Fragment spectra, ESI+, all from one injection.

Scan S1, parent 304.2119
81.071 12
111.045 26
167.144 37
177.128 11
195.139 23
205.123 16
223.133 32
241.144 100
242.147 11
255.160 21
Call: Assigned ions: 241.144 C13H21O4+, 223.133 C13H19O3+, 167.144 C11H19O+, 111.045 C6H7O2+. C15H30NO5+; most likely C15H26O5 as [M+NH4]+. No structure assigned. (p = 0.96). RT = 642 s

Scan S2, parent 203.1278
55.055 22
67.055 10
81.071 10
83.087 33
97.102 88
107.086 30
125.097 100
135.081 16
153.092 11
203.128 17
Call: Fragment formulas: 125.097 C8H13O+, 107.086 C8H11+, 97.102 C7H13+, 83.087 C6H11+. Composition C10H19O4+; not identified further. Possibly formed in the source. (p = 1.00). RT = 643 s

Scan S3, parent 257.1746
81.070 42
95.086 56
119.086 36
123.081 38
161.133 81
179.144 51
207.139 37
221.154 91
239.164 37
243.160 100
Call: Main product ions: 243.160 C13H23O4+, 221.154 C14H21O2+. Composition C14H25O4+; not identified further. (p = 1.00). RT = 643 s

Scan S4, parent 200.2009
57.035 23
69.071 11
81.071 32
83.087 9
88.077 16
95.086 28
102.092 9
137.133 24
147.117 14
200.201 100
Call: Fragment formulas: 137.133 C10H17+, 95.086 C7H11+, 81.071 C6H9+, 57.035 C3H5O+. Composition C12H26NO+; not identified further. (p = 1.00). RT = 644 s

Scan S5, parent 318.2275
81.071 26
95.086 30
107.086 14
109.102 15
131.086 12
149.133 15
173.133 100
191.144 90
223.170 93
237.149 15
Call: Peaks explained: 223.170 C14H23O2+, 173.133 C13H17+. C16H32NO5+; most likely C16H28O5 as [M+NH4]+. No structure assigned. (p = 0.98). RT = 644 s

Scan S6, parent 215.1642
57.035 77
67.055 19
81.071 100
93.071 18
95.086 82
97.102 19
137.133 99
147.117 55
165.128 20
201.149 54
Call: Fragments: 137.133 C10H17+, 81.071 C6H9+. C12H23O3+; most likely C12H22O3 as [M+H]+. No structure assigned. (p = 0.99). RT = 644 s

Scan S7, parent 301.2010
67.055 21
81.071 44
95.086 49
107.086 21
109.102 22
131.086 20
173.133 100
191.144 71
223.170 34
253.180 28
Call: Fragment formulas: 191.144 C13H19O+, 173.133 C13H17+. C16H29O5+; most likely C16H28O5 as [M+H]+. No structure assigned. (p = 0.95). RT = 645 s

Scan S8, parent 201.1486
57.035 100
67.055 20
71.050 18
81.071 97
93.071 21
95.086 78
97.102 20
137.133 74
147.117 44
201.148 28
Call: Assigned ions: 137.133 C10H17+, 95.086 C7H11+, 81.071 C6H9+, 57.035 C3H5O+. C11H21O3+; most likely C11H20O3 as [M+H]+. No structure assigned. (p = 0.99). RT = 645 s

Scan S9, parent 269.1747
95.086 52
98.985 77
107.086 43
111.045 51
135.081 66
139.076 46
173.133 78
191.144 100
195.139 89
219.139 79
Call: Fragment formulas: 195.139 C12H19O2+, 191.144 C13H19O+. Composition C15H25O4+; not identified further. (p = 1.00). RT = 646 s

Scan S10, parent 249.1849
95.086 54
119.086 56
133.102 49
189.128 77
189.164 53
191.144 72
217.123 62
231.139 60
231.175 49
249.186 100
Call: Assigned ions: 191.144 C13H19O+, 189.128 C13H17O+. Composition C16H25O2+; not identified further. (p = 1.00). RT = 647 s

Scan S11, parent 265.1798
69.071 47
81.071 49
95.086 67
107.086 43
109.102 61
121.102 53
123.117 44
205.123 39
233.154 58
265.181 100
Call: Composition C16H25O3+; not identified further. (p = 1.00). RT = 648 s

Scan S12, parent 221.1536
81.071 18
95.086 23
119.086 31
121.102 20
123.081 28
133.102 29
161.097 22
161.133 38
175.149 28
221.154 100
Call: Peaks explained: 161.133 C12H17+, 119.086 C9H11+. Composition C14H21O2+; not identified further. (p = 1.00). RT = 649 s

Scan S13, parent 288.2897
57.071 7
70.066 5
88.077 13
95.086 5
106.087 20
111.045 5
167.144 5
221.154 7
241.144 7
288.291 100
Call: Assigned ions: 95.086 C7H11+, 57.071 C4H9+. Composition C17H38NO2+; not identified further. (p = 1.00). RT = 649 s

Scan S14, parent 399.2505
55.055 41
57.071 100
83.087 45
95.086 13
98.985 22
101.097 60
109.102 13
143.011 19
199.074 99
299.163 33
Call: Fragments: 299.163 C12H28O6P+, 199.074 C6H16O5P+, 101.097 C6H13O+, 83.087 C6H11+, 57.071 C4H9+, 55.055 C4H7+. C18H39O7P, seen as [M+H]+; assigned to Tri(butoxyethyl)phosphate, CCCCOCCOP(=O)(OCCOCCCC)OCCOCCCC. Likely class: Organic phosphoric acids and derivatives. (p = 0.93). RT = 649 s.
Chance of each structure for C18H39O7P [M+H]+: Tri(butoxyethyl)phosphate, CCCCOCCOP(=O)(OCCOCCCC)OCCOCCCC 0.93 | none of these 0.07

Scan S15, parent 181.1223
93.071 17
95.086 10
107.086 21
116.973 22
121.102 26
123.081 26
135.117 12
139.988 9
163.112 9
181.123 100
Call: Fragment formulas: 163.112 C11H15O+, 135.117 C10H15+, 107.086 C8H11+, 95.086 C7H11+, 93.071 C7H9+. Composition C11H17O2+; not identified further. (p = 1.00). RT = 649 s

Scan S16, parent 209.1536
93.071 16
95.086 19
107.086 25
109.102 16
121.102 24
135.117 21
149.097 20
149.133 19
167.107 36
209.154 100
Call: Assigned ions: 167.107 C10H15O2+, 149.133 C11H17+, 149.097 C10H13O+, 135.117 C10H15+, 107.086 C8H11+, 95.086 C7H11+. Composition C13H21O2+; not identified further. (p = 1.00). RT = 652 s

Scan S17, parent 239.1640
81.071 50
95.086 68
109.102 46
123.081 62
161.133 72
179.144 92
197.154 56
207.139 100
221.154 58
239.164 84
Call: Assigned ions: 207.139 C13H19O2+, 179.144 C12H19O+, 161.133 C12H17+. Composition C14H23O3+; not identified further. (p = 1.00). RT = 652 s

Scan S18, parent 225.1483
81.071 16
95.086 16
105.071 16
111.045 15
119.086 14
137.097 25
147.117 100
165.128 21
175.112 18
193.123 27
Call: Peaks explained: 193.123 C12H17O2+, 147.117 C11H15+. Composition C13H21O3+; not identified further. (p = 1.00). RT = 661 s.
Chance of each structure for C13H20O3 [M+H]+: Methyl jasmonate, CCC=CCC1C(=O)CCC1CC(=O)OC 0.19 | none of these 0.81

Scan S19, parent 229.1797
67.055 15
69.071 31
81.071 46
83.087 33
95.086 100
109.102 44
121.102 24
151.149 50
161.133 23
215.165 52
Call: Fragments: 215.165 C12H23O3+, 151.149 C11H19+, 95.086 C7H11+. C13H25O3+; most likely C13H24O3 as [M+H]+. No structure assigned. Likely class: Fatty Acyls. (p = 0.98). RT = 661 s

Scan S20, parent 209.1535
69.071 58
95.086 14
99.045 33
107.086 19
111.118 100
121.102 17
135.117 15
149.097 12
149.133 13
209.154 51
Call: Assigned ions: 135.117 C10H15+, 111.118 C8H15+, 107.086 C8H11+, 99.045 C5H7O2+, 95.086 C7H11+, 69.071 C5H9+. Composition C13H21O2+; not identified further. (p = 1.00). RT = 664 s

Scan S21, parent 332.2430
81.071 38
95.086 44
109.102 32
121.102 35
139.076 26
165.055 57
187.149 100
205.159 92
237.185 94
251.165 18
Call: Main product ions: 237.185 C15H25O2+, 205.159 C14H21O+, 187.149 C14H19+, 165.055 C9H9O3+. C17H34NO5+; most likely C17H30O5 as [M+NH4]+. No structure assigned. (p = 0.98). RT = 666 s

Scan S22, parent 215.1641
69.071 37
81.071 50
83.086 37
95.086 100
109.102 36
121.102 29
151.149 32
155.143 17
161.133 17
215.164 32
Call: Assigned ions: 95.086 C7H11+, 81.071 C6H9+. C12H23O3+; most likely C12H22O3 as [M+H]+. No structure assigned. (p = 0.87). RT = 667 s

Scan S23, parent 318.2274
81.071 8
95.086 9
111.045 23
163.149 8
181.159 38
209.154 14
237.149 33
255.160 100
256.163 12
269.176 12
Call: Fragments: 269.176 C15H25O4+, 255.160 C14H23O4+, 237.149 C14H21O3+, 209.154 C13H21O2+, 181.159 C12H21O+, 111.045 C6H7O2+. C16H32NO5+; most likely C16H28O5 as [M+NH4]+. No structure assigned. (p = 0.97). RT = 667 s

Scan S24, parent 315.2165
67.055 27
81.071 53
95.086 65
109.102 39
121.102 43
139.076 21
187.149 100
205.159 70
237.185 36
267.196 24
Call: C17H31O5+; most likely C17H30O5 as [M+H]+. No structure assigned. (p = 0.98). RT = 668 s

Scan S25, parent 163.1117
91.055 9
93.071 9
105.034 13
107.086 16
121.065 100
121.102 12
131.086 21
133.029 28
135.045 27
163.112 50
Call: Fragment formulas: 131.086 C10H11+, 121.065 C8H9O+, 107.086 C8H11+, 105.034 C7H5O+, 93.071 C7H9+, 91.055 C7H7+. Composition C11H15O+; not identified further. (p = 1.00). RT = 668 s

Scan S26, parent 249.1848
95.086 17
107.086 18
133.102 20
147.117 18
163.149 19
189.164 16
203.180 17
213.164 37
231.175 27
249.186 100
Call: Fragment formulas: 231.175 C16H23O+, 213.164 C16H21+, 163.149 C12H19+. Composition C16H25O2+; not identified further. (p = 1.00). RT = 670 s

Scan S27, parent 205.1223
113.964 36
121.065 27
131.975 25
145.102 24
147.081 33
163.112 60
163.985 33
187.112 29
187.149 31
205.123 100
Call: Composition C13H17O2+; not identified further. (p = 0.99). RT = 670 s

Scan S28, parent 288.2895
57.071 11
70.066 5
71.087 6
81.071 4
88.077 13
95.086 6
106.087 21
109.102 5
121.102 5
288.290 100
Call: Peaks explained: 109.102 C8H13+, 95.086 C7H11+, 81.071 C6H9+, 71.087 C5H11+, 57.071 C4H9+. Composition C17H38NO2+; not identified further. (p = 1.00). RT = 671 s

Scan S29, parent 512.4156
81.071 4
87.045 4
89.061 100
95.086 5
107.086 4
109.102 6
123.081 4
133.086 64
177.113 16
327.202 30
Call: Assigned ions: 177.113 C8H17O4+, 89.061 C4H9O2+. C26H58NO8+; most likely C26H54O8 as [M+NH4]+. No structure assigned. Likely class: Organooxygen compounds. (p = 0.92). RT = 671 s.
Chance of each structure for C26H54O8 [M+NH4]+: Dodecylheptaglycol, CCCCCCCCCCCCOCCOCCOCCOCCOCCOCCOCCO 0.30 | CCCCCCCCCCC(C)OCCOCCOCCOCCOCCOCCOCCO (in silico) 0.05 | none of these 0.65

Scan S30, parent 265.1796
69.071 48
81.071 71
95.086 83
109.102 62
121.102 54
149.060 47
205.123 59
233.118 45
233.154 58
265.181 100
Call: Fragment formulas: 95.086 C7H11+, 81.071 C6H9+. Composition C16H25O3+; not identified further. (p = 1.00). RT = 671 s

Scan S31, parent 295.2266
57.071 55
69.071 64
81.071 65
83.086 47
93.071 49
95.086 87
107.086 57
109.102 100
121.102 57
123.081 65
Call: Assigned ions: 109.102 C8H13+, 107.086 C8H11+, 95.086 C7H11+, 81.071 C6H9+, 69.071 C5H9+, 57.071 C4H9+. Composition C18H31O3+; not identified further. (p = 1.00). RT = 672 s

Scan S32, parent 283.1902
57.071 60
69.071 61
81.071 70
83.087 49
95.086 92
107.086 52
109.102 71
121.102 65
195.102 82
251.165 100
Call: Fragments: 251.165 C15H23O3+, 195.102 C11H15O3+, 109.102 C8H13+, 95.086 C7H11+, 81.071 C6H9+, 69.071 C5H9+. Composition C16H27O4+; not identified further. (p = 0.96). RT = 673 s

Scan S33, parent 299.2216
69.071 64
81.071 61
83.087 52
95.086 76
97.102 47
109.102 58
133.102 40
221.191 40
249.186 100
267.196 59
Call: Main product ions: 249.186 C16H25O2+, 95.086 C7H11+, 69.071 C5H9+. Composition C17H31O4+; not identified further. (p = 1.00). RT = 674 s

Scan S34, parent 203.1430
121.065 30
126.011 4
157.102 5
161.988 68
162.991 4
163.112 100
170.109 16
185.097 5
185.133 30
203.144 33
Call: Peaks explained: 185.133 C14H17+, 163.112 C11H15O+, 121.065 C8H9O+. Composition C14H19O+; not identified further. Possibly formed in the source. (p = 0.97). RT = 675 s

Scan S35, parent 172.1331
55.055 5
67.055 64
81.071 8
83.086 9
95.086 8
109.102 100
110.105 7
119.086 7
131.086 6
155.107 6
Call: Fragment formulas: 109.102 C8H13+, 67.055 C5H7+. Composition C9H18NO2+; not identified further. (p = 1.00). RT = 676 s

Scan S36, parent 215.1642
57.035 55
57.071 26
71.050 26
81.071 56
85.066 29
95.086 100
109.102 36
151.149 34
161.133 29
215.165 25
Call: C12H23O3+; most likely C12H22O3 as [M+H]+. No structure assigned. (p = 0.96). RT = 678 s.
Chance of each structure for C12H22O3 [M+H]+: 10-oxododecanoic acid, CCC(=O)CCCCCCCCC(=O)O 0.25 | none of these 0.75

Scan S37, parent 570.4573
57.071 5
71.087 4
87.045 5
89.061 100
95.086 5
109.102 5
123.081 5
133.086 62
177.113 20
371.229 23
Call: Fragments: 177.113 C8H17O4+, 109.102 C8H13+, 95.086 C7H11+, 89.061 C4H9O2+, 87.045 C4H7O2+, 57.071 C4H9+. C29H64NO9+; most likely C29H60O9 as [M+NH4]+. No structure assigned. Likely class: Organooxygen compounds. (p = 0.93). RT = 683 s.
Chance of each structure for C29H60O9 [M+NH4]+: CCCCCCCCCCCC(C)OCCOCCOCCOCCOCCOCCOCCOCCO 0.26 | CCCCCCCCCCCCCOCCOCCOCCOCCOCCOCCOCCOCCO 0.14 | CCCCCCCCCCC(CC)OCCOCCOCCOCCOCCOCCOCCOCCO (in silico) 0.04 | CCCCCCC(CCCCCC)OCCOCCOCCOCCOCCOCCOCCOCCO (in silico) 0.03 | none of these 0.53

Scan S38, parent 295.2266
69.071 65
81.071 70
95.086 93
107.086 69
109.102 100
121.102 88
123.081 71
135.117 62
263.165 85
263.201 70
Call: Peaks explained: 109.102 C8H13+, 95.086 C7H11+, 81.071 C6H9+. Composition C18H31O3+; not identified further. (p = 1.00). RT = 684 s

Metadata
Listed for the study as a whole: Synechococcus, environmental samples
MS platform: Q Exactive
This injection: method: Pos mode, MS2
Project: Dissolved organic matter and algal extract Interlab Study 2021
Keywords: Marine water, Phytoplankton
Accession: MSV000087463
